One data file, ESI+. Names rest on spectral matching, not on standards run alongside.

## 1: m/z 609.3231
86.089 (15), 110.066 (8), 120.075 (13), 121.077 (8), 129.099 (91), 130.101 (12), 136.072 (10, C3H10N3O3+), 156.073 (8), 167.080 (9), 173.127 (88), 174.131 (16), 184.105 (11), 198.122 (9), 201.119 (23), 202.122 (8), 209.089 (8), 226.117 (58, C8H14N6O2+•), 227.099 (14), 237.130 (24, C6H17N6O4+), 240.094 (8, C5H14N5O6+), 244.126 (100, C8H16N6O3+•), 245.130 (24), 262.141 (10), 283.138 (9, C11H23O8+), 294.177 (43, C10H24N5O5+), 295.181 (22), 298.177 (7), 316.144 (21, C20H18N3O+), 340.147 (11), 387.246 (8), 391.193 (11, C14H27N6O7+), 409.208 (20), 423.172 (9), 479.260 (8, C22H35N6O6+), 533.270 (9, C25H37N6O7+ loss of C3H8O2), 609.325 (44, precursor)
Call: Ion C28H45N6O9+, likely [M+H]+ of C28H44N6O9; structure open. Confidence 0.94. RT = 180 s.
Structure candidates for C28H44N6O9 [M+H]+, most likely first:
CC(C)CC(NC(=O)C(N)CO)C(=O)NC(CC(=O)O)C(=O)NC(CCCCN)C(=O)NC(Cc1ccccc1)C(=O)O (in silico): 0.07
CCC(C)C(NC(=O)C(N)CO)C(=O)NC(CC(=O)O)C(=O)NC(CCCCN)C(=O)NC(Cc1ccccc1)C(=O)O (in silico): 0.06
not listed: 0.87

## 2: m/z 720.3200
120.076 (15, C3H10N3O2+), 129.098 (12), 170.056 (11), 199.104 (21), 209.096 (13), 214.088 (13, C7H14F2NO4+), 215.137 (12), 227.099 (69), 228.102 (14), 280.129 (27), 301.135 (10), 336.153 (11), 337.143 (11), 341.144 (67), 342.138 (30), 343.143 (19), 345.201 (13), 429.218 (12), 441.199 (15), 457.151 (12), 461.205 (29), 471.223 (10), 489.209 (23), 491.033 (12), 506.225 (100), 507.225 (20), 513.253 (11), 555.240 (22), 556.232 (11), 557.382 (10), 600.724 (13), 703.301 (24), 717.350 (18), 718.281 (11), 718.414 (11), 720.311 (46)
Call: C36H41F3N9O4+ fits the precursor and fragments; [M+H]+ of C36H40F3N9O4. Structure not assigned. RT = 197 s

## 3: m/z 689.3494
156.073 (2), 167.076 (4), 173.089 (4), 181.093 (3), 187.102 (3), 195.113 (2), 197.120 (3), 199.104 (3), 200.114 (3), 209.092 (4), 215.137 (32), 216.135 (3), 226.121 (3), 229.117 (4), 229.158 (5, C16H21O+), 231.108 (2), 244.084 (3), 249.122 (5, C13H17N2O3+), 253.131 (2), 259.105 (3), 263.135 (3), 277.117 (3), 285.122 (3), 312.190 (100), 312.259 (3), 313.193 (11), 314.160 (2), 325.157 (3), 395.227 (2), 413.235 (10, C14H33N6O8+), 424.220 (3), 518.200 (2), 588.312 (2), 592.327 (4), 631.321 (2), 687.363 (2)
Call: Ion C33H49N6O10+, likely [M+H]+ of C33H48N6O10; structure open. Confidence 0.92. RT = 210 s.
Structure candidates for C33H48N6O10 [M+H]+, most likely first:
CC(C)C(NC(=O)C1CCCN1C(=O)C1CCCN1C(=O)C(NC(=O)C(Cc1ccccc1)NC(=O)C(N)CCC(=O)O)C(C)O)C(=O)O (in silico): 0.21
not listed: 0.79

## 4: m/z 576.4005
86.101 (5), 104.100 (13), 105.108 (5), 109.094 (5), 155.062 (4), 167.032 (4), 168.071 (3), 181.152 (5), 182.018 (3), 184.072 (100), 184.110 (5, C6H19NO3P+), 185.072 (9), 190.957 (5), 194.999 (4), 238.072 (3), 245.054 (3), 245.110 (3), 250.253 (5), 258.106 (7), 315.143 (4), 347.142 (3), 350.355 (6), 371.220 (3), 376.165 (4), 393.331 (3), 432.208 (3), 487.238 (4), 487.287 (3), 499.320 (3), 503.325 (3), 510.724 (4), 526.347 (4), 530.305 (3), 558.395 (8), 559.415 (5), 576.403 (16, precursor)
Call: The ion is C30H59NO7P+. Likely class: Glycerophospholipids. Confidence 0.97. RT = 461 s

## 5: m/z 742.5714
86.092 (8), 117.064 (2), 121.096 (3), 127.143 (3), 151.140 (4), 184.072 (100), 185.080 (3), 203.176 (3), 225.257 (4), 235.154 (2), 247.236 (2), 266.260 (3), 281.214 (3), 421.304 (2), 425.246 (4), 503.483 (3), 537.519 (5), 552.491 (3), 573.254 (2), 599.503 (9, C39H67O4+), 600.513 (3), 603.529 (12), 603.596 (2), 604.538 (2), 605.535 (8), 627.543 (3), 683.499 (8, C39H72O7P+ loss of C3H9N), 684.500 (7), 686.582 (2), 703.476 (2), 740.514 (4), 742.575 (13, precursor)
Call: The ion is C42H81NO7P+. Confidence 1.00. RT = 728 s

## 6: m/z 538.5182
252.266 (9), 264.267 (100, C18H34N+), 265.270 (17), 282.276 (15), 283.278 (3)
Call: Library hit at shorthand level: Cer 18:1;O2/16:0 | C34H67NO3 | [M+H]+. Double-bond positions are not determined. RT = 752 s

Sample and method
Source: Homo sapiens
MS platform: maXis
Sample: clinical group: cystic fibrosis; extract: ethyl acetate and methanol; method: Bruker maXis Impact II, C18 reversed-phase LC-MS/MS; material: sputum
Dataset: Longitudinal CF Sputum Samples
Tags: Cystic Fibrosis
